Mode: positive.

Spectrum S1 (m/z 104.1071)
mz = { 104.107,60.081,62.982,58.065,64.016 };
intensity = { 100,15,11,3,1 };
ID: Best structure, with high confidence: Choline, C[N+](C)(C)CCO (C5H14NO, [M]+). It comes off at 555 s.
Peak formulas, by exact mass: 58.065: C3H8N+ dimethyliminium | 60.081: C3H10N+ protonated trimethylamine | 104.107: C5H14NO+ precursor
Chance of each structure for C5H14NO [M]+: Choline, C[N+](C)(C)CCO (91%) | something else (9%)

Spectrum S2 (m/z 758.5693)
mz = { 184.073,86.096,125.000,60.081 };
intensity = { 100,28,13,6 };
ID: PC 34:2, C42H80NO8P, [M+H]+; phosphatidylcholine by its class-specific fragments. Sum composition; the individual chains are not resolved. It comes off at 193 s.
Peak formulas, by exact mass: 60.081: C3H10N+ | 86.096: C5H12N+ | 125.000: C2H6O4P+ | 184.073: C5H15NO4P+

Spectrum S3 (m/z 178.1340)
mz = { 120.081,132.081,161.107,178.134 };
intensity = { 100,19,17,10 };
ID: N-(3-(aminomethyl)benzyl)acetamidine, C10H15N3, [M+H]+, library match (level 2). SMILES CC(N)=NCc1cccc(CN)c1. It comes off at 59 s.
Peak formulas, by exact mass: 120.081: C8H10N+ (*Cc1cccc(CN)c1) | 132.081: C9H10N+ loss of CH6N2 | 161.107: C10H13N2+ loss of NH3 | 178.134: C10H16N3+ precursor

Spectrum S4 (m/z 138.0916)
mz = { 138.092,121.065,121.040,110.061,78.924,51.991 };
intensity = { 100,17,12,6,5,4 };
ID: Likely formula C8H11NO ([M+H]+, ion C8H12NO+). It comes off at 294 s.
Peak formulas, by exact mass: 110.061: C6H8NO+ loss of C2H4 | 121.065: C8H9O+ loss of NH3 | 138.092: C8H12NO+ precursor
Chance of each structure for C8H11NO [M+H]+: Tyramine, NCCc1ccc(O)cc1 (27%) | 1-(furan-3-yl)-2-methylprop-2-en-1-amine, C=C(C)C(N)c1ccoc1 (3%) | something else (70%)

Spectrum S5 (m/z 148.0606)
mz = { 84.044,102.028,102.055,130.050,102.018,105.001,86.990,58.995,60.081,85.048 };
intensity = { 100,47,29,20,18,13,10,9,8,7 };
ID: Likely formula C5H9NO4 ([M+H]+, ion C5H10NO4+). It comes off at 400 s.
Peak formulas, by exact mass: 60.081: C3H10N+ loss of C2O4 | 84.044: C4H6NO+ loss of CH2O2 + H2O | 102.018: C3H4NO3+ loss of C2H6O | 102.055: C4H8NO2+ loss of CH2O2 | 130.050: C5H8NO3+ loss of H2O
Chance of each structure for C5H9NO4 [M+H]+: glutamic acid, NC(CCC(=O)O)C(=O)O (26%) | 4-Hydroxyglutamate semialdehyde, NC(CC(O)C=O)C(=O)O (9%) | O=C(O)C1NCC(O)C1O (5%) | something else (60%)

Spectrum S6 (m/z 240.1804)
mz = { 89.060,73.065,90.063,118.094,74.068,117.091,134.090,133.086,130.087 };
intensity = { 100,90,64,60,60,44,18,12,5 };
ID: Composition C10H26NO5+; not identified further. Another ion of the same compound would help confirm this. It comes off at 189 s.
Peak formulas, by exact mass: 73.065: C4H9O+ | 89.060: C4H9O2+ | 117.091: C6H13O2+

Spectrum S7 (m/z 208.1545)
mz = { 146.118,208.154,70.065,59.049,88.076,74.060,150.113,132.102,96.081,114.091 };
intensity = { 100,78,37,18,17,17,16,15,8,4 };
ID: Composition C9H22NO4+; not identified further. It comes off at 290 s.
Peak formulas, by exact mass: 59.049: C3H7O+ | 70.065: C4H8N+ | 74.060: C3H8NO+ | 88.076: C4H10NO+ | 96.081: C6H10N+ | 114.091: C6H12NO+ loss of C3H10O3 | 132.102: C6H14NO2+ loss of C3H8O2 | 146.118: C7H16NO2+ loss of C2H6O2 | 150.113: C6H16NO3+ loss of C3H6O | 208.154: C9H22NO4+ precursor
Chance of each structure for C9H22NO4 [M]+: tris(2-hydroxyethyl)-(2-hydroxypropyl)azanium, CC(O)C[N+](CCO)(CCO)CCO (19%) | something else (81%)

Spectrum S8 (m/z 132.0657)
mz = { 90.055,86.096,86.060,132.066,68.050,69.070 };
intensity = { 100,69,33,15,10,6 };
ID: Likely formula C5H9NO3 ([M+H]+, ion C5H10NO3+). Likely class: Carboxylic acids and derivatives. It comes off at 512 s.
Peak formulas, by exact mass: 68.050: C4H6N+ loss of CH2O2 + H2O | 86.060: C4H8NO+ loss of CH2O2 | 90.055: C3H8NO2+ loss of C2H2O | 132.066: C5H10NO3+ precursor
Chance of each structure for C5H9NO3 [M+H]+: N-acetylalanine, CC(=O)NC(C)C(=O)O (25%) | something else (75%)

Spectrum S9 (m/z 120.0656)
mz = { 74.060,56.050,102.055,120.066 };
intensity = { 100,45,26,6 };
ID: Likely formula C4H9NO3 ([M+H]+, ion C4H10NO3+). It comes off at 522 s.
Peak formulas, by exact mass: 56.050: C3H6N+ loss of CH2O2 + H2O | 74.060: C3H8NO+ loss of CH2O2 | 102.055: C4H8NO2+ loss of H2O | 120.066: C4H10NO3+ precursor

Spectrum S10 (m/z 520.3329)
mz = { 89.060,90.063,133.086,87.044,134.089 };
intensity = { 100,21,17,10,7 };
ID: Tentative: undecaethylene glycol (C22H46O12, [M+NH4]+), C(COCCOCCOCCOCCOCCOCCOCCOCCOCCO)OCCO, or a close isomer. It comes off at 206 s.
Peak formulas, by exact mass: 87.044: C4H7O2+ | 89.060: C4H9O2+ | 133.086: C6H13O3+

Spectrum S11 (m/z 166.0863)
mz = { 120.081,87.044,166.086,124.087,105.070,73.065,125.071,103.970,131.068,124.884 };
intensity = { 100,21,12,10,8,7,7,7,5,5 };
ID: Likely formula C9H11NO2 ([M+H]+, ion C9H12NO2+). It comes off at 214 s.
Peak formulas, by exact mass: 73.065: C4H9O+ loss of C5H3NO | 87.044: C4H7O2+ loss of C5H5N | 105.070: C8H9+ loss of CH3NO2 | 120.081: C8H10N+ loss of CH2O2 | 166.086: C9H12NO2+ precursor

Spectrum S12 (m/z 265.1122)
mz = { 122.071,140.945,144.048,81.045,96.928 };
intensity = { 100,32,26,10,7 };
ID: Composition C12H17N4OS+; not identified further. It comes off at 468 s.
Peak formulas, by exact mass: 81.045: C4H5N2+ | 122.071: C6H8N3+ | 144.048: C6H10NOS+

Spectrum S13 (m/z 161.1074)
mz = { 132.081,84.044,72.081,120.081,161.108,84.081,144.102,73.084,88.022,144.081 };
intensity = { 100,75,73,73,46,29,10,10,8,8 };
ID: Composition C10H13N2+; not identified further. It comes off at 662 s.
Peak formulas, by exact mass: 72.081: C4H10N+ loss of C6H3N | 84.081: C5H10N+ loss of C5H3N | 120.081: C8H10N+ loss of C2H3N | 132.081: C9H10N+ loss of CH3N | 144.081: C10H10N+ loss of NH3 | 161.108: C10H13N2+ precursor

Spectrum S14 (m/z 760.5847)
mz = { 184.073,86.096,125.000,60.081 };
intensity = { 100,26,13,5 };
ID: Fragments are those of a phosphatidylcholine. Mass fits PC 34:1, C42H82NO8P, as [M+H]+. Sum composition; the individual chains are not resolved. It comes off at 191 s.
Peak formulas, by exact mass: 60.081: C3H10N+ | 86.096: C5H12N+ | 125.000: C2H6O4P+ | 184.073: C5H15NO4P+

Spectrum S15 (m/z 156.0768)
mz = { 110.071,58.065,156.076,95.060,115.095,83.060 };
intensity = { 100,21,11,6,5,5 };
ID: Formula C6H9N3O2, ion [M+H]+. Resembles histidine (c1nc[nH]c1CC(N)C(=O)O) but not peak for peak; possibly an isomer. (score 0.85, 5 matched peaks). It comes off at 670 s.
Peak formulas, by exact mass: 83.060: C4H7N2+ loss of C2H3NO2 | 95.060: C5H7N2+ loss of CH3NO2 | 110.071: C5H8N3+ loss of CH2O2 | 156.076: C6H10N3O2+ precursor

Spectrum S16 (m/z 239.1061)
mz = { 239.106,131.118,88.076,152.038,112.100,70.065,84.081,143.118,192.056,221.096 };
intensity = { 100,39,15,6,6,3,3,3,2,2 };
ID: [M+H]+, C8H18N2O4S, O=S(=O)([O-])CCN1CC[NH+](CCO)CC1, 4-(2-Hydroxyethyl)-1-piperazineethanesulfonic acid [level 2]. It comes off at 464 s.
Peak formulas, by exact mass: 70.065: C4H8N+ | 84.081: C5H10N+ | 88.076: C4H10NO+ | 131.118: C6H15N2O+ | 143.118: C7H15N2O+ loss of CH4O3S | 152.038: C4H10NO3S+ loss of C4H9NO | 221.096: C8H17N2O3S+ loss of H2O | 239.106: C8H19N2O4S+ precursor

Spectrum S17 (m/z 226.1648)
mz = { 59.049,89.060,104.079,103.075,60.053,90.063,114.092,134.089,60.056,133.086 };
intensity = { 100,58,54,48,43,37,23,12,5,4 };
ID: Composition C9H24NO5+; not identified further. It comes off at 195 s.
Peak formulas, by exact mass: 59.049: C3H7O+ | 89.060: C4H9O2+ | 103.075: C5H11O2+ | 133.086: C6H13O3+ loss of C3H11NO2

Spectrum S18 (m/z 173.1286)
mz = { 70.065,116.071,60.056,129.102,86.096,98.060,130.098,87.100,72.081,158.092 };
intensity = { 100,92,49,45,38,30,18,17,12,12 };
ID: Composition C8H17N2O2+; not identified further. It comes off at 448 s.
Peak formulas, by exact mass: 70.065: C4H8N+ | 72.081: C4H10N+ | 86.096: C5H12N+ loss of C3H5NO2 | 98.060: C5H8NO+ loss of C3H9NO | 116.071: C5H10NO2+ loss of C3H7N | 129.102: C6H13N2O+ loss of C2H4O

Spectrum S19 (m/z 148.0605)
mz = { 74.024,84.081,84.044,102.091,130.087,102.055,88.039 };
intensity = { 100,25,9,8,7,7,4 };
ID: Likely formula C5H9NO4 ([M+H]+, ion C5H10NO4+). It comes off at 435 s.
Peak formulas, by exact mass: 74.024: C2H4NO2+ loss of C3H6O2 | 84.044: C4H6NO+ loss of CH2O2 + H2O | 88.039: C3H6NO2+ loss of C2H4O2 | 102.055: C4H8NO2+ loss of CH2O2
Chance of each structure for C5H9NO4 [M+H]+: threo-beta-Methylaspartic acid, CC(C(=O)O)C(N)C(=O)O (48%) | 5-Hydroxy-4-oxo-norvaline, NC(CC(=O)CO)C(=O)O (22%) | 2-amino-4-hydroxy-3-oxopentanoic acid, CC(O)C(=O)C(N)C(=O)O (11%) | COC(=O)CC(N)C(=O)O (10%) | something else (9%)

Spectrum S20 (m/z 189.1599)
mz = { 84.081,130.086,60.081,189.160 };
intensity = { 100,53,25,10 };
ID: Composition C9H21N2O2+; not identified further. Likely class: Carboxylic acids and derivatives. It comes off at 731 s.
Peak formulas, by exact mass: 60.081: C3H10N+ | 84.081: C5H10N+ | 130.086: C6H12NO2+ loss of C3H9N | 189.160: C9H21N2O2+ precursor

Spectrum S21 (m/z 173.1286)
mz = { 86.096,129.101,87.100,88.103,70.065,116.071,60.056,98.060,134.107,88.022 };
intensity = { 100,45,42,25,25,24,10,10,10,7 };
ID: Composition C8H17N2O2+; not identified further. It comes off at 408 s.
Peak formulas, by exact mass: 70.065: C4H8N+ | 86.096: C5H12N+ loss of C3H5NO2 | 98.060: C5H8NO+ loss of C3H9NO | 116.071: C5H10NO2+ loss of C3H7N | 129.101: C6H13N2O+ loss of C2H4O

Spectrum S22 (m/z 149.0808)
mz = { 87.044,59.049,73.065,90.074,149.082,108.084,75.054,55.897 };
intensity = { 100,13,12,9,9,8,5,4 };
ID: Likely formula C6H12O4 ([M+H]+, ion C6H13O4+). It comes off at 257 s.
Peak formulas, by exact mass: 59.049: C3H7O+ loss of C3H6O3 | 73.065: C4H9O+ loss of C2H4O3 | 87.044: C4H7O2+ loss of C2H6O2 | 149.082: C6H13O4+ precursor

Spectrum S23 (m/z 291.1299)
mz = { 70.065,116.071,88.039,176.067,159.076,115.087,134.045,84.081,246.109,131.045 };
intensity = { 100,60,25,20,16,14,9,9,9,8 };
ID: Formula C10H18N4O6, ion [M+H]+. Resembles Argininosuccinic acid (N=C(NCCCC(N)C(=O)O)NC(CC(=O)O)C(=O)O) but not peak for peak; possibly an isomer. It comes off at 674 s.
Peak formulas, by exact mass: 70.065: C4H8N+ | 88.039: C3H6NO2+ | 115.087: C5H11N2O+ | 116.071: C5H10NO2+ | 131.045: C4H7N2O3+ | 134.045: C4H8NO4+ | 159.076: C6H11N2O3+ | 176.067: C5H10N3O4+ | 246.109: C9H16N3O5+ loss of CH3NO

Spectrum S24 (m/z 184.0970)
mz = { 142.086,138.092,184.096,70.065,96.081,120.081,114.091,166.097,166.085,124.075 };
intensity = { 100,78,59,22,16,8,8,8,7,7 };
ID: Likely formula C9H13NO3 ([M+H]+, ion C9H14NO3+). It comes off at 400 s.
Peak formulas, by exact mass: 70.065: C4H8N+ | 96.081: C6H10N+ loss of C3H4O3 | 114.091: C6H12NO+ loss of C3H2O2 | 120.081: C8H10N+ loss of CH2O2 + H2O | 124.075: C7H10NO+ loss of C2H4O2 | 138.092: C8H12NO+ loss of CH2O2 | 142.086: C7H12NO2+ loss of C2H2O | 184.096: C9H14NO3+ precursor

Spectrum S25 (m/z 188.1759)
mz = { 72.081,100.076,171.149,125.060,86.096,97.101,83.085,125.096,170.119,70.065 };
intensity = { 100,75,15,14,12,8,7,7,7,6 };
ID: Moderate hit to N1-Acetylspermidine, CC(=O)NCCCNCCCCN; C9H21N3O as [M+H]+. The formula is firmer than the structure. It comes off at 984 s.
Peak formulas, by exact mass: 70.065: C4H8N+ | 72.081: C4H10N+ | 86.096: C5H12N+ | 100.076: C5H10NO+ loss of C4H12N2 | 171.149: C9H19N2O+ loss of NH3

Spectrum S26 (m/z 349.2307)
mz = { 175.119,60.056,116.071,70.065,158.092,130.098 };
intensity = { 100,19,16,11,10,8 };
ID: Composition C12H29N8O4+; not identified further. Likely class: Carboxylic acids and derivatives. It comes off at 727 s.
Peak formulas, by exact mass: 70.065: C4H8N+ | 116.071: C5H10NO2+ | 130.098: C5H12N3O+ | 158.092: C6H12N3O2+ | 175.119: C6H15N4O2+

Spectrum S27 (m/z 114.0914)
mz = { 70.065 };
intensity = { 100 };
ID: Composition C6H12NO+; not identified further. It comes off at 196 s.
Peak formulas, by exact mass: 70.065: C4H8N+ loss of C2H4O

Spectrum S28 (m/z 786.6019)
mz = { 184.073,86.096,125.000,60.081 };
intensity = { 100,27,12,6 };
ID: PC 36:2, C44H84NO8P, [M+H]+; phosphatidylcholine by its class-specific fragments. Sum composition; the individual chains are not resolved. It comes off at 191 s.
Peak formulas, by exact mass: 60.081: C3H10N+ | 86.096: C5H12N+ | 125.000: C2H6O4P+ | 184.073: C5H15NO4P+

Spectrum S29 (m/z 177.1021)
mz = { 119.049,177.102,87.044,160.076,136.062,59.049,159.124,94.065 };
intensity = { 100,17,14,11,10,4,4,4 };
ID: Composition C10H13N2O+; not identified further. It comes off at 288 s.
Peak formulas, by exact mass: 59.049: C3H7O+ | 94.065: C6H8N+ loss of C4H5NO | 119.049: C8H7O+ loss of C2H6N2 | 160.076: C10H10NO+ loss of NH3 | 177.102: C10H13N2O+ precursor

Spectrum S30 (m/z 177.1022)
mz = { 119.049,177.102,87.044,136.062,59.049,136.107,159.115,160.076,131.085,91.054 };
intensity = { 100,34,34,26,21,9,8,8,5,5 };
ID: Composition C10H13N2O+; not identified further. It comes off at 171 s.
Peak formulas, by exact mass: 59.049: C3H7O+ | 91.054: C7H7+ loss of C3H6N2O | 119.049: C8H7O+ loss of C2H6N2 | 160.076: C10H10NO+ loss of NH3 | 177.102: C10H13N2O+ precursor

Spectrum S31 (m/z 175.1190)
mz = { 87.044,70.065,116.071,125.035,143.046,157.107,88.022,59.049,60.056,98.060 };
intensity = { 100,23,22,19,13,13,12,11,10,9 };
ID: Likely formula C6H14N4O2 ([M+H]+, ion C6H15N4O2+). It comes off at 296 s.
Peak formulas, by exact mass: 59.049: C3H7O+ | 70.065: C4H8N+ | 87.044: C4H7O2+ loss of C2H8N4 | 98.060: C5H8NO+ loss of CH7N3O | 116.071: C5H10NO2+ loss of CH5N3
Chance of each structure for C6H14N4O2 [M+H]+: Arginine, NC(N)=NCCCC(N)C(=O)O (24%) | something else (76%)

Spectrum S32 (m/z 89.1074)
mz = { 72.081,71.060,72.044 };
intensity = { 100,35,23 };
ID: Likely formula C4H12N2 ([M+H]+, ion C4H13N2+). It comes off at 445 s.
Peak formulas, by exact mass: 72.081: C4H10N+ loss of NH3
Chance of each structure for C4H12N2 [M+H]+: Putrescine, NCCCCN (28%) | N'-methylpropane-1,3-diamine, CNCCCN (4%) | 1,1-Dimethylethylenediamine, CN(C)CCN (3%) | something else (65%)

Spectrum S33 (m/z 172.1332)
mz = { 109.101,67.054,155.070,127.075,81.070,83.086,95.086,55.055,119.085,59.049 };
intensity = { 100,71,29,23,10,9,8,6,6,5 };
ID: Composition C9H18NO2+; not identified further. It comes off at 95 s.
Peak formulas, by exact mass: 55.055: C4H7+ | 59.049: C3H7O+ | 67.054: C5H7+ | 81.070: C6H9+ loss of C3H9NO2 | 83.086: C6H11+ loss of C3H7NO2 | 95.086: C7H11+ loss of C2H7NO2 | 109.101: C8H13+ loss of CH5NO2 | 119.085: C9H11+ loss of 2 H2O + NH3 | 127.075: C7H11O2+ loss of C2H7N

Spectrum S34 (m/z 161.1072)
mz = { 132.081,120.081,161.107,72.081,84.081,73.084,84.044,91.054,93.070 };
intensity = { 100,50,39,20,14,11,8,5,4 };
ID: Composition C10H13N2+; not identified further. It comes off at 727 s.
Peak formulas, by exact mass: 72.081: C4H10N+ loss of C6H3N | 84.081: C5H10N+ loss of C5H3N | 91.054: C7H7+ loss of C3H6N2 | 93.070: C7H9+ loss of C3H4N2 | 120.081: C8H10N+ loss of C2H3N | 132.081: C9H10N+ loss of CH3N | 161.107: C10H13N2+ precursor

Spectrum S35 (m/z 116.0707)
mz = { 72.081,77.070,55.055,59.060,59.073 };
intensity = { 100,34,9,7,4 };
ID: Composition C5H10NO2+; not identified further. It comes off at 361 s.
Peak formulas, by exact mass: 55.055: C4H7+ loss of CH3NO2 | 72.081: C4H10N+ loss of CO2

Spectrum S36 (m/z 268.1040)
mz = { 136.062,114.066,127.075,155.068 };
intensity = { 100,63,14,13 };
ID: Ion formula probably C10H14N5O4+. It comes off at 355 s.
Peak formulas, by exact mass: 114.066: C4H8N3O+ | 127.075: C7H11O2+ | 136.062: C5H6N5+

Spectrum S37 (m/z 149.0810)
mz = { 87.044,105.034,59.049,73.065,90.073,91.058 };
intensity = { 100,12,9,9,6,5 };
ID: Likely formula C6H12O4 ([M+H]+, ion C6H13O4+). It comes off at 175 s.
Peak formulas, by exact mass: 59.049: C3H7O+ loss of C3H6O3 | 73.065: C4H9O+ loss of C2H4O3 | 87.044: C4H7O2+ loss of C2H6O2

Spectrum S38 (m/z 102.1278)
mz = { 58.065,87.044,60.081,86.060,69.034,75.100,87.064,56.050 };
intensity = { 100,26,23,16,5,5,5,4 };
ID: Composition C6H16N+; not identified further. It comes off at 363 s.
Peak formulas, by exact mass: 58.065: C3H8N+ loss of C3H8 | 60.081: C3H10N+ loss of C3H6

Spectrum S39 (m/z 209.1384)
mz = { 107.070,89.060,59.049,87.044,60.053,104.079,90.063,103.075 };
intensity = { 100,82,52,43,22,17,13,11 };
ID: Likely formula C9H20O5 ([M+H]+, ion C9H21O5+). It comes off at 195 s.
Peak formulas, by exact mass: 59.049: C3H7O+ | 87.044: C4H7O2+ | 89.060: C4H9O2+ | 103.075: C5H11O2+ | 107.070: C4H11O3+
Chance of each structure for C9H20O5 [M+H]+: COCCOCCOCCOCCO (43%) | 3-[2-[2-(2-hydroxyethoxy)ethoxy]ethoxy]propan-1-ol, OCCCOCCOCCOCCO (in silico) (3%) | something else (54%)

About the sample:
Sample origin: Mus musculus
Mass spectrometer: Q Exactive
This injection: method: Q Exactive; 13C6-glucose labelling; material: bone marrow-derived macrophages
Data set: Hexokinase BMDM Metabolomics fully labeled carbon glucose
MassIVE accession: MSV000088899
